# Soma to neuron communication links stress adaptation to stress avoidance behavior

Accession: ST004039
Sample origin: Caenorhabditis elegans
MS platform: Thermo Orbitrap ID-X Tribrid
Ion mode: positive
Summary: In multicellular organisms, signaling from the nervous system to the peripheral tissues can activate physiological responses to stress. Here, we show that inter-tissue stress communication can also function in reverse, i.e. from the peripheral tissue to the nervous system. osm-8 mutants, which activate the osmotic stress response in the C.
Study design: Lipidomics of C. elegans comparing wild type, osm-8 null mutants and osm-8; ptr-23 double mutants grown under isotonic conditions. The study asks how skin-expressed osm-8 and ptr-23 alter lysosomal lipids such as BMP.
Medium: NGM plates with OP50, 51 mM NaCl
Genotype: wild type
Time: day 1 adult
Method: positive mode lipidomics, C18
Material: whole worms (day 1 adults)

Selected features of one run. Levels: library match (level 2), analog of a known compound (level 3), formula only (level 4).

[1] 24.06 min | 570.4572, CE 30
87.0439 / 44 (C4H7O2+)
89.0595 / 881 (C4H9O2+)
131.0699 / 24
133.0857 / 999 (C6H13O3+)
134.0894 / 22
149.1168 / 24
177.1118 / 288 (C8H17O4+)
221.1382 / 40 (C10H21O5+)
283.1744 / 35
327.2004 / 39
371.2274 / 195 (C16H35O9+ (C13H29N lost))
Call: Ion C29H64NO9+, likely [M+NH4]+ of C29H60O9; structure open. Likely class: Organooxygen compounds. (p = 0.96).
Chance of each structure for C29H60O9 [M+NH4]+: CCCCCCCCCCCC(C)OCCOCCOCCOCCOCCOCCOCCOCCO (0.26); CCCCCCCCCCCCCOCCOCCOCCOCCOCCOCCOCCOCCO (0.14); CCCCCCCCCCC(CC)OCCOCCOCCOCCOCCOCCOCCOCCO (in silico) (0.04); CCCCCCC(CCCCCC)OCCOCCOCCOCCOCCOCCOCCOCCO (in silico) (0.03); other (0.53)

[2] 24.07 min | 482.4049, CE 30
70.0201 / 91
89.0594 / 999
133.0855 / 895
176.0068 / 105
177.1122 / 371
283.1739 / 564 (C12H27O7+ (C13H29N lost))
Call: Ion C25H56NO7+, likely [M+NH4]+ of C25H52O7; structure open. Likely class: Organooxygen compounds. (p = 0.93).
Chance of each structure for C25H52O7 [M+NH4]+: CCCCCCCCCCCCCOCCOCCOCCOCCOCCOCCO (0.28); CCCCCCCCCCCC(C)OCCOCCOCCOCCOCCOCCO (in silico) (0.06); other (0.66)

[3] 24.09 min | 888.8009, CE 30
108.9514 / 522
248.2141 / 532
282.0042 / 462
589.5164 / 589 (C38H69O4+)
603.5312 / 999
653.2083 / 439
856.4188 / 501
Call: [M+NH4]+ of TG 53:3, C56H102O6 (rule-based lipid annotation).

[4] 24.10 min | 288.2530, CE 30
70.0650 / 31 (C4H8N+)
88.0755 / 446 (C4H10NO+)
106.0860 / 999 (C4H12NO2+ (C12H22O lost))
227.2003 / 222 (C14H27O2+ (C2H7NO lost))
270.2413 / 37 (C16H32NO2+ (H2O lost))
288.2536 / 147 (C16H34NO3+ precursor)
Call: Level 2: Lauryl diethanolamide | C16H33NO3 | [M+H]+ | CCCCCCCCCCCC(=O)N(CCO)CCO Chain, branch and double-bond positions are not determined. Belongs to Lipids and lipid-like molecules / Fatty Acyls.

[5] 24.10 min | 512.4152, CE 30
72.0061 / 99
80.0579 / 117
89.0596 / 696 (C4H9O2+)
95.9204 / 106
133.0855 / 999 (C6H13O3+)
177.1126 / 163 (C8H17O4+)
239.1524 / 108
311.6820 / 97
327.2015 / 369 (C14H31O8+ (C12H27N lost))
390.1327 / 114
431.1487 / 109
Call: Ion C26H58NO8+, likely [M+NH4]+ of C26H54O8; structure open. Likely class: Organooxygen compounds. (p = 0.93).
Chance of each structure for C26H54O8 [M+NH4]+: Dodecylheptaglycol, CCCCCCCCCCCCOCCOCCOCCOCCOCCOCCOCCO (0.30); CCCCCCCCCCC(C)OCCOCCOCCOCCOCCOCCOCCO (in silico) (0.05); other (0.65)

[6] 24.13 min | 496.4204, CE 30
87.0437 / 23
88.1119 / 62
89.0594 / 897
102.1274 / 35
107.9666 / 32
133.0856 / 999
151.0967 / 23
177.1118 / 279
195.1226 / 67 (C8H19O5+)
197.1907 / 22
239.1489 / 50 (C10H23O6+)
283.1749 / 524 (C12H27O7+)
284.1793 / 27
414.2690 / 37
Call: Ion C26H58NO7+, likely [M+NH4]+ of C26H54O7; structure open. Likely class: Organooxygen compounds. (p = 0.91).
Chance of each structure for C26H54O7 [M+NH4]+: 3,6,9,12,15,18-Hexaoxadotriacontan-1-ol, CCCCCCCCCCCCCCOCCOCCOCCOCCOCCOCCO (0.30); CCCCCCCCCCCCC(C)OCCOCCOCCOCCOCCOCCO (in silico) (0.07); other (0.63)

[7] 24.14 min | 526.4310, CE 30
89.0595 / 999
133.0858 / 824
177.1120 / 231
222.9046 / 65
248.3133 / 80
283.1755 / 104
327.2011 / 309 (C14H31O8+ (C13H29N lost))
331.7276 / 72
Call: Ion C27H60NO8+, likely [M+NH4]+ of C27H56O8; structure open. Likely class: Organooxygen compounds. (p = 0.98).
Chance of each structure for C27H56O8 [M+NH4]+: CCCCCCCCCCCCCOCCOCCOCCOCCOCCOCCOCCO (0.19); CCCCCCCCCCCC(C)OCCOCCOCCOCCOCCOCCOCCO (in silico) (0.10); other (0.71)

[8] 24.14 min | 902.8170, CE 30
95.0858 / 740 (C7H11+)
185.0326 / 571
312.2076 / 606 (C21H28O2+•)
589.5212 / 943
603.5320 / 999 (C39H71O4+)
Call: triacylglycerol; TG 54:3; C57H104O6; [M+NH4]+.

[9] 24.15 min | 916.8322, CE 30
265.2519 / 396 (C18H33O+)
347.3722 / 278
603.5345 / 999 (C39H71O4+)
617.5496 / 738 (C40H73O4+)
Call: Ion C58H110NO6+, likely [M+NH4]+ of C58H106O6; structure open. Likely class: Glycerolipids. (p = 0.97)

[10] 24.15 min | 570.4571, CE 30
87.0437 / 42 (C4H7O2+)
89.0595 / 918 (C4H9O2+)
131.0700 / 26
133.0856 / 999 (C6H13O3+)
177.1118 / 294 (C8H17O4+)
221.1385 / 42 (C10H21O5+)
239.1486 / 22
283.1750 / 36
327.2018 / 44
371.2272 / 226 (C16H35O9+ (C13H29N lost))
Call: Ion C29H64NO9+, likely [M+NH4]+ of C29H60O9; structure open. Likely class: Organooxygen compounds. (p = 0.96).
Chance of each structure for C29H60O9 [M+NH4]+: CCCCCCCCCCCC(C)OCCOCCOCCOCCOCCOCCOCCOCCO (0.26); CCCCCCCCCCCCCOCCOCCOCCOCCOCCOCCOCCOCCO (0.14); CCCCCCCCCCC(CC)OCCOCCOCCOCCOCCOCCOCCOCCO (in silico) (0.04); CCCCCCC(CCCCCC)OCCOCCOCCOCCOCCOCCOCCOCCO (in silico) (0.03); other (0.53)

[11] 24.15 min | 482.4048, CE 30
89.0595 / 775
106.1291 / 95
133.0856 / 999
177.1122 / 213
283.1748 / 477 (C12H27O7+ (C13H29N lost))
321.6776 / 97
339.6746 / 93
Call: Ion C25H56NO7+, likely [M+NH4]+ of C25H52O7; structure open. Likely class: Organooxygen compounds. (p = 0.92).
Chance of each structure for C25H52O7 [M+NH4]+: CCCCCCCCCCCCCOCCOCCOCCOCCOCCOCCO (0.28); CCCCCCCCCCCC(C)OCCOCCOCCOCCOCCOCCO (in silico) (0.06); other (0.66)

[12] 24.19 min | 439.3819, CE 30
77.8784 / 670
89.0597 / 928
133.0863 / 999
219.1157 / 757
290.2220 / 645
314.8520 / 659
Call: No confident match or formula.

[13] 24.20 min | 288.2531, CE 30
70.0650 / 34 (C4H8N+)
88.0755 / 466 (C4H10NO+)
106.0860 / 999 (C4H12NO2+ (C12H22O lost))
227.2003 / 238 (C14H27O2+ (C2H7NO lost))
270.2420 / 41 (C16H32NO2+ (H2O lost))
288.2534 / 180 (C16H34NO3+ precursor)
Call: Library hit: Lauryl diethanolamide; C16H33NO3; [M+H]+; CCCCCCCCCCCC(=O)N(CCO)CCO. Chain, branch and double-bond positions are not determined. (Fatty Acyls)

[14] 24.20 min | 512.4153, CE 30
89.0594 / 999 (C4H9O2+)
133.0854 / 836 (C6H13O3+)
177.1118 / 196 (C8H17O4+)
256.2614 / 122
327.2024 / 272
Call: Ion C26H58NO8+, likely [M+NH4]+ of C26H54O8; structure open. Likely class: Organooxygen compounds. (p = 0.96).
Chance of each structure for C26H54O8 [M+NH4]+: Dodecylheptaglycol, CCCCCCCCCCCCOCCOCCOCCOCCOCCOCCOCCO (0.30); CCCCCCCCCCC(C)OCCOCCOCCOCCOCCOCCOCCO (in silico) (0.05); other (0.65)

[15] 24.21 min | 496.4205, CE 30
59.0491 / 39
59.0603 / 28
80.9479 / 21
87.0440 / 31
88.1120 / 76
89.0595 / 940
102.1274 / 40
104.9923 / 23
107.0702 / 34
107.9663 / 27
133.0857 / 999
149.1172 / 28
151.0965 / 25
177.1120 / 277
195.1226 / 54 (C8H19O5+)
239.1486 / 78 (C10H23O6+)
283.1749 / 571 (C12H27O7+)
414.2703 / 54
Call: Ion C26H58NO7+, likely [M+NH4]+ of C26H54O7; structure open. Likely class: Organooxygen compounds. (p = 0.91).
Chance of each structure for C26H54O7 [M+NH4]+: 3,6,9,12,15,18-Hexaoxadotriacontan-1-ol, CCCCCCCCCCCCCCOCCOCCOCCOCCOCCOCCO (0.30); CCCCCCCCCCCCC(C)OCCOCCOCCOCCOCCOCCO (in silico) (0.07); other (0.63)

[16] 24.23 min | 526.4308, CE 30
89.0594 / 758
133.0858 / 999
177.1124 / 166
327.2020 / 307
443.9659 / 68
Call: Ion C27H60NO8+, likely [M+NH4]+ of C27H56O8; structure open. Likely class: Organooxygen compounds. (p = 0.98).
Chance of each structure for C27H56O8 [M+NH4]+: CCCCCCCCCCCCCOCCOCCOCCOCCOCCOCCOCCO (0.19); CCCCCCCCCCCC(C)OCCOCCOCCOCCOCCOCCOCCO (in silico) (0.10); other (0.71)

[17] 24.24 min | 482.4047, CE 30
59.0491 / 33
87.0439 / 22
88.1118 / 59
89.0595 / 971
102.1274 / 35
107.0699 / 29
107.9665 / 22
133.0856 / 999
134.0887 / 21
151.0955 / 30
177.1119 / 307
195.1220 / 71 (C8H19O5+)
239.1493 / 64 (C10H23O6+)
283.1748 / 569 (C12H27O7+ (C13H29N lost))
284.1769 / 21
Call: Ion C25H56NO7+, likely [M+NH4]+ of C25H52O7; structure open. Likely class: Organooxygen compounds. (p = 0.93).
Chance of each structure for C25H52O7 [M+NH4]+: CCCCCCCCCCCCCOCCOCCOCCOCCOCCOCCO (0.28); CCCCCCCCCCCC(C)OCCOCCOCCOCCOCCOCCO (in silico) (0.06); other (0.66)

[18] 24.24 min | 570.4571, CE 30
86.9830 / 84
89.0596 / 999 (C4H9O2+)
133.0857 / 855 (C6H13O3+)
177.1123 / 270 (C8H17O4+)
244.1197 / 78
371.2275 / 208 (C16H35O9+ (C13H29N lost))
Call: Ion C29H64NO9+, likely [M+NH4]+ of C29H60O9; structure open. Likely class: Organooxygen compounds. (p = 0.95).
Chance of each structure for C29H60O9 [M+NH4]+: CCCCCCCCCCCC(C)OCCOCCOCCOCCOCCOCCOCCOCCO (0.26); CCCCCCCCCCCCCOCCOCCOCCOCCOCCOCCOCCOCCO (0.14); CCCCCCCCCCC(CC)OCCOCCOCCOCCOCCOCCOCCOCCO (in silico) (0.04); CCCCCCC(CCCCCC)OCCOCCOCCOCCOCCOCCOCCOCCO (in silico) (0.03); other (0.53)

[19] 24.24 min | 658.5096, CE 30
89.0596 / 999 (C4H9O2+)
133.0858 / 974 (C6H13O3+)
177.1123 / 354 (C8H17O4+)
569.8077 / 117
Call: Ion C33H72NO11+, likely [M+NH4]+ of C33H68O11; structure open. Likely class: Organooxygen compounds. (p = 0.94).
Chance of each structure for C33H68O11 [M+NH4]+: C13-Alcohol-10-ethoxylate, CCCCCCCCCCCCCOCCOCCOCCOCCOCCOCCOCCOCCOCCOCCO (0.30); CC(C)CCCCCCCCCCOCCOCCOCCOCCOCCOCCOCCOCCOCCOCCO (0.04); other (0.66)

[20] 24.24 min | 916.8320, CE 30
277.2991 / 504
603.5413 / 999
617.5497 / 582 (C40H73O4+)
666.5997 / 476 (C41H80NO5+)
Call: Composition C58H110NO6+; not identified further. Likely class: Glycerolipids. (p = 0.99)

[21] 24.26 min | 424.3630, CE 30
88.1120 / 835
89.0598 / 953
133.0860 / 867
148.8600 / 499
239.1479 / 999 (C10H23O6+ (C12H27N lost))
333.1254 / 493
Call: Composition C22H50NO6+; not identified further. Likely class: Organooxygen compounds. (p = 0.98)

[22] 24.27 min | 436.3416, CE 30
57.0698 / 100 (C4H9+)
71.0854 / 163 (C5H11+)
113.1326 / 37
149.0231 / 999 (C8H5O3+)
167.0338 / 232 (C8H7O4+)
Call: Ion C26H46NO4+, likely [M+NH4]+ of C26H42O4; structure open. Likely class: Benzene and substituted derivatives. (p = 0.96)

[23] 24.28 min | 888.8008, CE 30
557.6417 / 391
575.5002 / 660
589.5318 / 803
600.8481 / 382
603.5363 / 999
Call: [M+NH4]+ of TG 53:3, C56H102O6 (rule-based lipid annotation).

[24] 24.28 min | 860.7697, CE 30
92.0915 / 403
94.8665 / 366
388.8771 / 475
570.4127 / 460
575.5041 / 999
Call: triacylglycerol; TG 51:3; C54H98O6; [M+NH4]+.

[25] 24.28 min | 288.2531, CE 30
70.0650 / 24 (C4H8N+)
88.0755 / 441 (C4H10NO+)
106.0860 / 999 (C4H12NO2+ (C12H22O lost))
227.2003 / 238 (C14H27O2+ (C2H7NO lost))
270.2425 / 34 (C16H32NO2+ (H2O lost))
288.2534 / 165 (C16H34NO3+ precursor)
Call: C16H33NO3, seen as [M+H]+. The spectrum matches Lauryl diethanolamide, CCCCCCCCCCCC(=O)N(CCO)CCO (MSI level 2). The spectrum does not place double bonds or branches. Compound class: Lipids and lipid-like molecules / Fatty Acyls.
